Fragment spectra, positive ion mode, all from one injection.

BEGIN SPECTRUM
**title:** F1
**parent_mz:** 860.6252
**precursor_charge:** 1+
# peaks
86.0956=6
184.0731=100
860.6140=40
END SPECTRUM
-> [M+H]+ of PC 42:7, C50H86NO8P (rule-based lipid annotation). Retention 384 s.
Fragment ions: 86.0956 C5H12N+; 184.0731 C5H15NO4P+; 860.6140 precursor

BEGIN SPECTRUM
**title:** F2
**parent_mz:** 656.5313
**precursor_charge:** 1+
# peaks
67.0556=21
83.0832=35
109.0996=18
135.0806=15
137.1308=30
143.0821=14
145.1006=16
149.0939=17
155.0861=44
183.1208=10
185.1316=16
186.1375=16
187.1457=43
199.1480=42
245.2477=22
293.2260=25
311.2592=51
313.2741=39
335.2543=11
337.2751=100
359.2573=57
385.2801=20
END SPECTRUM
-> Composition C41H70NO5+; not identified further. Likely class: Glycerolipids. (p = 0.97). Retention 385 s.
Fragment ions: 135.0806 C9H11O+; 145.1006 C11H13+; 155.0861 C12H11+; 185.1316 C14H17+; 199.1480 C15H19+; 245.2477 C15H33O2+; 293.2260 C22H29+; 311.2592 C19H35O3+; 313.2741 C19H37O3+; 337.2751 C21H37O3+; 359.2573 C23H35O3+

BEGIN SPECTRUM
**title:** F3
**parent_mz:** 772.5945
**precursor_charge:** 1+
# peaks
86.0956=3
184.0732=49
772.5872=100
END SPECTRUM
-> Composition C43H83NO8P+; not identified further. Likely class: Glycerophospholipids. (p = 1.00). Retention 386 s.
Fragment ions: 86.0956 C5H12N+; 184.0732 C5H15NO4P+; 772.5872 precursor

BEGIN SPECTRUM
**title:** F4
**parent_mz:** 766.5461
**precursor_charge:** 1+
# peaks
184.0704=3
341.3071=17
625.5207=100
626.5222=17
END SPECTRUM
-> Fragments are those of a phosphatidylethanolamine. Mass fits PE 38:5, C43H76NO8P, as [M+H]+. Sum composition; the individual chains are not resolved. Retention 390 s.
Fragment ions: 341.3071 C24H39N+•; 625.5207 C41H69O4+

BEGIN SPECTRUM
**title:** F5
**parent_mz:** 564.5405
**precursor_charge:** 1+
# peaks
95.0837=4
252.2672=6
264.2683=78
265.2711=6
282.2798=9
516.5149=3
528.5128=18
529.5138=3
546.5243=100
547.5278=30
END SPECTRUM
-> Lipid: Cer 18:1;O2/18:1 (C36H69NO3, [M+H]+). Retention 394 s.
Fragment ions: 252.2672 C17H34N+; 264.2683 C18H34N+; 282.2798 C18H36NO+; 528.5128 C36H66NO+ (2 H2O lost); 546.5243 C36H68NO2+ (H2O lost)

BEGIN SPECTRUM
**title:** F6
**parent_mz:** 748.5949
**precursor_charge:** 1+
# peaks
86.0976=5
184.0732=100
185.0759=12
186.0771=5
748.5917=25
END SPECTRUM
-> PC 33:0, C41H82NO8P, [M+H]+; phosphatidylcholine by its class-specific fragments. Retention 399 s.
Fragment ions: 184.0732 C5H15NO4P+; 748.5917 precursor

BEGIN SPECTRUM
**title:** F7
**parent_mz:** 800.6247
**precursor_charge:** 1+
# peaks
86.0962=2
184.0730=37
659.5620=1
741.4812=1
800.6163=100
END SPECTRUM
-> Composition C45H87NO8P+; not identified further. Likely class: Glycerophospholipids. (p = 1.00). Retention 401 s.
Fragment ions: 86.0962 C5H12N+; 184.0730 C5H15NO4P+; 800.6163 precursor

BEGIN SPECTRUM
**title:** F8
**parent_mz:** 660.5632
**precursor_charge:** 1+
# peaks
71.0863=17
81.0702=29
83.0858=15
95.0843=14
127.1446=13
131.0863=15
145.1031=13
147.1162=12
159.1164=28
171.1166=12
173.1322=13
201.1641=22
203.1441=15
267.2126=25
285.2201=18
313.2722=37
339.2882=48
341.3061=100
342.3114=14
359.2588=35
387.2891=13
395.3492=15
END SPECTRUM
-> diacylglycerol; DG 38:5; C41H70O5; [M+NH4]+. Retention 409 s.
Fragment ions: 71.0863 C5H11+; 81.0702 C6H9+; 83.0858 C6H11+; 131.0863 C10H11+; 147.1162 C11H15+; 159.1164 C12H15+; 171.1166 C13H15+; 173.1322 C13H17+; 201.1641 C15H21+; 203.1441 C14H19O+; 285.2201 C20H29O+; 313.2722 C19H37O3+; 339.2882 C21H39O3+; 341.3061 C21H41O3+; 359.2588 C23H35O3+; 387.2891 C25H39O3+; 395.3492 C25H47O3+

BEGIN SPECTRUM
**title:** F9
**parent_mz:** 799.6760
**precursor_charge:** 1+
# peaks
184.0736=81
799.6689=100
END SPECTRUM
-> sphingomyelin; SM 41:2;O2; C46H91N2O6P; [M+H]+. Retention 411 s.
Fragment ions: 184.0736 C5H15NO4P+; 799.6689 precursor

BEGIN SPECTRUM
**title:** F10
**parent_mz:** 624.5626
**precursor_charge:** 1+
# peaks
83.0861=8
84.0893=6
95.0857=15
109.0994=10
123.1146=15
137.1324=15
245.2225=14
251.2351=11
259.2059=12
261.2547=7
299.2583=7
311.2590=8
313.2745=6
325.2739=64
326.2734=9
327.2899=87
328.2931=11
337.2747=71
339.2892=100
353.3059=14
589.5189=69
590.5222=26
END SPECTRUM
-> [M+NH4]+ of DG 35:2, C38H70O5 (rule-based lipid annotation). Retention 413 s.
Fragment ions: 83.0861 C6H11+; 95.0857 C7H11+; 137.1324 C10H17+; 251.2351 C17H31O+; 259.2059 C18H27O+; 299.2583 C18H35O3+; 311.2590 C19H35O3+; 313.2745 C19H37O3+; 325.2739 C20H37O3+; 327.2899 C20H39O3+; 337.2747 C21H37O3+; 339.2892 C21H39O3+; 353.3059 C22H41O3+; 589.5189 C38H69O4+ (H2O + NH3 lost)

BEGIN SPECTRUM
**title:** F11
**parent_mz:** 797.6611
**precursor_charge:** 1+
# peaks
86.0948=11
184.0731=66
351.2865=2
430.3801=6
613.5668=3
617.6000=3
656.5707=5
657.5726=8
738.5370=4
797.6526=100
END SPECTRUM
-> Composition C46H90N2O6P+; not identified further. Likely class: Sphingolipids. (p = 0.99). Retention 416 s.
Fragment ions: 184.0731 C5H15NO4P+; 656.5707 C39H79NO4P+; 797.6526 precursor

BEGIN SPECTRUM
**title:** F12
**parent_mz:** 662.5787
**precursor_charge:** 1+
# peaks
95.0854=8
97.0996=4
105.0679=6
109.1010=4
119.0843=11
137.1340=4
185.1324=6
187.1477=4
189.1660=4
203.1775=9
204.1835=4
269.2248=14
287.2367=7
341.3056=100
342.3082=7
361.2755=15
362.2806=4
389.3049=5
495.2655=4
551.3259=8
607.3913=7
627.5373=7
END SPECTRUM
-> Lipid: DG 18:0_20:4 (C41H72O5, [M+NH4]+). Retention 420 s.
Fragment ions: 95.0854 C7H11+; 119.0843 C9H11+; 185.1324 C14H17+; 269.2248 C20H29+; 287.2367 C20H31O+; 341.3056 C21H41O3+; 389.3049 C25H41O3+; 627.5373 C41H71O4+ (H2O + NH3 lost)

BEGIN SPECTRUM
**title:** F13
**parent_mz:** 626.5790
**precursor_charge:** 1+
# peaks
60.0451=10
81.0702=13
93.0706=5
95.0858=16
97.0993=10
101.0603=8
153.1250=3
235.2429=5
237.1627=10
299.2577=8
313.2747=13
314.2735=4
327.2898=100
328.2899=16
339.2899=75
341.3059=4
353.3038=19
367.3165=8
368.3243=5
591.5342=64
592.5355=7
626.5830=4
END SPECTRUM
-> Composition C38H76NO5+; not identified further. Likely class: Glycerolipids. (p = 1.00). Retention 423 s.
Fragment ions: 81.0702 C6H9+; 93.0706 C7H9+; 95.0858 C7H11+; 101.0603 C5H9O2+; 235.2429 C17H31+; 237.1627 C18H21+; 299.2577 C18H35O3+; 313.2747 C19H37O3+; 327.2898 C20H39O3+; 339.2899 C21H39O3+; 353.3038 C22H41O3+; 591.5342 C38H71O4+ (H2O + NH3 lost)

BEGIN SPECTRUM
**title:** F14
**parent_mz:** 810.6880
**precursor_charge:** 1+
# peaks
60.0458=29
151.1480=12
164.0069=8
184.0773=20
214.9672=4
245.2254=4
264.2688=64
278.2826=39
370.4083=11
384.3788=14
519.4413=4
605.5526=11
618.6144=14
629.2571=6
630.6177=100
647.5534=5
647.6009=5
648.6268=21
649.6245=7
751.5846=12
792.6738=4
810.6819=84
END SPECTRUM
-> [M+H]+ of HexCer 42:2;O2, C48H91NO8 (rule-based lipid annotation). Only the total of carbons and double bonds is known. Retention 429 s.
Fragment ions: 151.1480 C11H19+; 245.2254 C18H29+; 264.2688 C18H34N+; 278.2826 C19H36N+; 519.4413 C33H59O4+; 605.5526 C39H73O4+; 618.6144 C41H80NO2+; 630.6177 C42H80NO2+; 648.6268 C42H82NO3+; 649.6245 C46H81O+; 792.6738 C48H90NO7+ (H2O lost); 810.6819 precursor

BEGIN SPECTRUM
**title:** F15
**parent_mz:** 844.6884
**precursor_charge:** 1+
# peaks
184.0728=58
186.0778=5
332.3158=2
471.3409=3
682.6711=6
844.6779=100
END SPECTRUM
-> PC 40:1, C48H94NO8P, [M+H]+; phosphatidylcholine by its class-specific fragments. Only the total of carbons and double bonds is known. Retention 431 s.
Fragment ions: 184.0728 C5H15NO4P+; 471.3409 C23H52O7P+; 682.6711 C43H88NO4+; 844.6779 precursor

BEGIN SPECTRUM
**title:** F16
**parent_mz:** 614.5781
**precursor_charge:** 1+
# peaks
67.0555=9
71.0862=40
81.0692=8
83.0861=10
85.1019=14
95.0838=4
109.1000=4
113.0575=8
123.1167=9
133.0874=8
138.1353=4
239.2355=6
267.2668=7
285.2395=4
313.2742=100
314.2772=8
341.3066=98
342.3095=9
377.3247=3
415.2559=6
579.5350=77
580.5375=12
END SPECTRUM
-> [M+NH4]+ of DG 16:0_18:0, C37H72O5 (rule-based lipid annotation). Retention 432 s.
Fragment ions: 71.0862 C5H11+; 81.0692 C6H9+; 83.0861 C6H11+; 85.1019 C6H13+; 109.1000 C8H13+; 123.1167 C9H15+; 239.2355 C16H31O+; 267.2668 C18H35O+; 313.2742 C19H37O3+; 341.3066 C21H41O3+; 579.5350 C37H71O4+ (H2O + NH3 lost)

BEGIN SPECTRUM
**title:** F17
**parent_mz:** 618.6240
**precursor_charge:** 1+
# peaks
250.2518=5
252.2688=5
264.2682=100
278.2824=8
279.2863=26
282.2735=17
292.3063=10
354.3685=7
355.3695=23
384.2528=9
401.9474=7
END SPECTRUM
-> Head-group and chain ions give ceramide: Cer 18:1;O2/23:0, C41H81NO3, [M+H-H2O]+. Retention 439 s.
Fragment ions: 250.2518 C17H32N+; 252.2688 C17H34N+; 264.2682 C18H34N+; 278.2824 C19H36N+

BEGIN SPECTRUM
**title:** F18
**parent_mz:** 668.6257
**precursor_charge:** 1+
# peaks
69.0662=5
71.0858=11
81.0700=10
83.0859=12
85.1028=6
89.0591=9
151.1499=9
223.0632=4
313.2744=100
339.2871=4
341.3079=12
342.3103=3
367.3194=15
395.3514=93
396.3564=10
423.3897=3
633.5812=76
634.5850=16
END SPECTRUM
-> Level 3: DG 16:0_22:1 | C41H78O5 | [M+NH4]+. Retention 442 s.
Fragment ions: 71.0858 C5H11+; 81.0700 C6H9+; 83.0859 C6H11+; 313.2744 C19H37O3+; 339.2871 C21H39O3+; 341.3079 C24H39N+•; 367.3194 C23H43O3+; 395.3514 C25H47O3+; 633.5812 C41H77O4+ (H2O + NH3 lost)

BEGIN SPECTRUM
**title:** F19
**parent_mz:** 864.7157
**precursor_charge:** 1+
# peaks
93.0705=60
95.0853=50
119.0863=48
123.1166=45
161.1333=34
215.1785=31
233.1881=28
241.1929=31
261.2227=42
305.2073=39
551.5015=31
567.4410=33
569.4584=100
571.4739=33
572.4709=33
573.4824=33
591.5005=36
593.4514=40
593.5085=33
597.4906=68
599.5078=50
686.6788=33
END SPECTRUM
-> Composition C55H94NO6+; not identified further. Likely class: Glycerolipids. (p = 0.95). Retention 445 s.
Fragment ions: 93.0705 C7H9+; 95.0853 C7H11+; 119.0863 C9H11+; 123.1166 C9H15+; 161.1333 C12H17+; 215.1785 C16H23+; 261.2227 C18H29O+; 551.5015 C35H67O4+; 567.4410 C37H59O4+; 569.4584 C37H61O4+; 597.4906 C39H65O4+; 686.6788 C46H88NO2+

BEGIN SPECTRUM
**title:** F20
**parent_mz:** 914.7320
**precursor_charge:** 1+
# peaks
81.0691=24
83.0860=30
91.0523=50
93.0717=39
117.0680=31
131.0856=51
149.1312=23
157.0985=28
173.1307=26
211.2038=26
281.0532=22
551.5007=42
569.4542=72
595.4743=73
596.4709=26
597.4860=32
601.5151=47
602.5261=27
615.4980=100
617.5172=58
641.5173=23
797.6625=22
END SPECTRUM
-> Composition C59H96NO6+; not identified further. Likely class: Glycerolipids. (p = 0.97). Retention 450 s.
Fragment ions: 81.0691 C6H9+; 83.0860 C6H11+; 131.0856 C10H11+; 149.1312 C11H17+; 551.5007 C35H67O4+; 569.4542 C37H61O4+; 597.4860 C39H65O4+; 601.5151 C39H69O4+; 615.4980 C39H67O5+

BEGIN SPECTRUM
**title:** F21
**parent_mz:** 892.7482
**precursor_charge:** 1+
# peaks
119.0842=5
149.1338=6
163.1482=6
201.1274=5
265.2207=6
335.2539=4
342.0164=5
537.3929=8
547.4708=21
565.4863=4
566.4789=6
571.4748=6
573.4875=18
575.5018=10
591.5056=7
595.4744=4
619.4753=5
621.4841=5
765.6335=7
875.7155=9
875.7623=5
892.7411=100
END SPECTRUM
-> Composition C57H98NO6+; not identified further. Likely class: Glycerolipids. (p = 0.94). Retention 459 s.
Fragment ions: 163.1482 C12H19+; 201.1274 C14H17O+; 537.3929 C35H53O4+; 547.4708 C35H63O4+; 565.4863 C38H63NO2+•; 566.4789 C34H64NO5+; 573.4875 C37H65O4+; 575.5018 C37H67O4+; 595.4744 C39H63O4+; 619.4753 C41H63O4+; 621.4841 C41H65O4+; 765.6335 C50H85O5+; 875.7155 C57H95O6+ (NH3 lost); 892.7411 precursor

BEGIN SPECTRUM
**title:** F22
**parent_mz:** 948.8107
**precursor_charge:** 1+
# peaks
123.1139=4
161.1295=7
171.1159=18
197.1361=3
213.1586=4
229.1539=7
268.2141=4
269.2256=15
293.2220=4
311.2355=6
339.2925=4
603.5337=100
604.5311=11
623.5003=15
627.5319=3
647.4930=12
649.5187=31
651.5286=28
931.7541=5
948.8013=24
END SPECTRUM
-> Level 3: TG 58:8 | C61H102O6 | [M+NH4]+. Retention 474 s.
Fragment ions: 171.1159 C13H15+; 269.2256 C20H29+; 311.2355 C22H31O+; 603.5337 C39H71O4+; 604.5311 C38H70NO4+; 623.5003 C41H67O4+; 647.4930 C42H65NO4+•; 649.5187 C43H69O4+; 948.8013 precursor

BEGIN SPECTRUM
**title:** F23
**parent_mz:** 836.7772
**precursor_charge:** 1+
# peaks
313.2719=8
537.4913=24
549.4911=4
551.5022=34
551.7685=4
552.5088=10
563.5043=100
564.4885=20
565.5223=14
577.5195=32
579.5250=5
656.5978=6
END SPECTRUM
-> Lipid: TG 49:1 (C52H98O6, [M+NH4]+). Retention 479 s.
Fragment ions: 313.2719 C19H37O3+; 551.5022 C35H67O4+; 563.5043 C36H67O4+; 577.5195 C37H69O4+

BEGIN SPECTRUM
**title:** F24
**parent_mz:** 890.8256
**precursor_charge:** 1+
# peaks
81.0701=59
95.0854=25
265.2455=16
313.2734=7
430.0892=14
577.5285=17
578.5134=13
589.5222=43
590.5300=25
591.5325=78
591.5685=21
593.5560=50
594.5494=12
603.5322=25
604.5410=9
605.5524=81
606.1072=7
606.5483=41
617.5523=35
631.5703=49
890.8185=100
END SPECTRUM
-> Composition C56H108NO6+; not identified further. Likely class: Glycerolipids. (p = 1.00). Retention 486 s.
Fragment ions: 81.0701 C6H9+; 95.0854 C7H11+; 313.2734 C19H37O3+; 578.5134 C36H68NO4+; 589.5222 C38H69O4+; 590.5300 C38H70O4+•; 591.5325 C38H71O4+; 591.5685 C39H75O3+; 603.5322 C39H71O4+; 604.5410 C39H72O4+•; 605.5524 C39H73O4+; 606.5483 C38H72NO4+; 617.5523 C40H73O4+; 890.8185 precursor

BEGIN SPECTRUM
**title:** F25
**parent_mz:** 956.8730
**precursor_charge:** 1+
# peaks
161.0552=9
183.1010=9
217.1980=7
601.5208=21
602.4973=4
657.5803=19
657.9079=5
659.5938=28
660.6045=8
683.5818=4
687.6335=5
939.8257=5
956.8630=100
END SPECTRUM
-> [M+NH4]+ of TG 58:4, C61H110O6 (rule-based lipid annotation). Retention 492 s.
Fragment ions: 183.1010 C10H15O3+; 601.5208 C39H69O4+; 657.5803 C43H77O4+; 659.5938 C43H79O4+; 660.6045 C43H80O4+•; 683.5818 C44H77NO4+•; 956.8630 precursor

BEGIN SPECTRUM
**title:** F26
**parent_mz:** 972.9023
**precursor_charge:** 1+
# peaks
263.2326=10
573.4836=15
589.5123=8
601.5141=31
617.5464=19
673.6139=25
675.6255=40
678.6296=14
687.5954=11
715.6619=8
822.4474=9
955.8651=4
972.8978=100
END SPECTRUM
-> triacylglycerol; TG 59:3; C62H114O6; [M+NH4]+. Retention 497 s.
Fragment ions: 573.4836 C37H65O4+; 617.5464 C40H73O4+; 673.6139 C44H81O4+; 675.6255 C44H83O4+; 687.5954 C44H79O5+; 715.6619 C47H87O4+; 955.8651 C62H115O6+ (NH3 lost); 972.8978 precursor

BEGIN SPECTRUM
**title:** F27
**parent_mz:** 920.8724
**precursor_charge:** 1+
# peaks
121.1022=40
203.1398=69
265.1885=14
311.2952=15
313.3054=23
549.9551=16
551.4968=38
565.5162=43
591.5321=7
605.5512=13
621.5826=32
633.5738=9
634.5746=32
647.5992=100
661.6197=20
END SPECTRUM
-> Composition C58H114NO6+; not identified further. Likely class: Glycerolipids. (p = 1.00). Retention 498 s.
Fragment ions: 311.2952 C20H39O2+; 565.5162 C36H69O4+; 591.5321 C38H71O4+; 605.5512 C39H73O4+; 621.5826 C40H77O4+; 634.5746 C40H76NO4+; 647.5992 C42H79O4+

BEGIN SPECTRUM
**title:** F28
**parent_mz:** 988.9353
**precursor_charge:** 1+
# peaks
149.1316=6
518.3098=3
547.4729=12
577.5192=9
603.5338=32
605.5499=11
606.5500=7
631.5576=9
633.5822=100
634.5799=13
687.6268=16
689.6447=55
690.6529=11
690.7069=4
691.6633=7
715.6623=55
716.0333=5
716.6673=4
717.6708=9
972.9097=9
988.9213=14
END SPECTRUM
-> [M+NH4]+ of TG 60:2, C63H118O6 (rule-based lipid annotation). Retention 506 s.
Fragment ions: 149.1316 C11H17+; 547.4729 C35H63O4+; 577.5192 C37H69O4+; 603.5338 C39H71O4+; 605.5499 C39H73O4+; 633.5822 C41H77O4+; 634.5799 C40H76NO4+; 687.6268 C45H83O4+; 689.6447 C45H85O4+; 691.6633 C45H87O4+; 715.6623 C47H87O4+; 717.6708 C47H89O4+; 988.9213 precursor

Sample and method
Mass spectrometer: 6560 Q-TOF LC/MS
Preparation in this study: Lipid extraction of zebrafish liver; LC-MS/MS on an Agilent 6560 ion mobility Q-TOF, MS2 acquisition of pooled QC samples.
Study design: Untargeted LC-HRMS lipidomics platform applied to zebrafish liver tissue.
Run type: pooled QC
Study: Lipidomics of zebrafish liver tissues
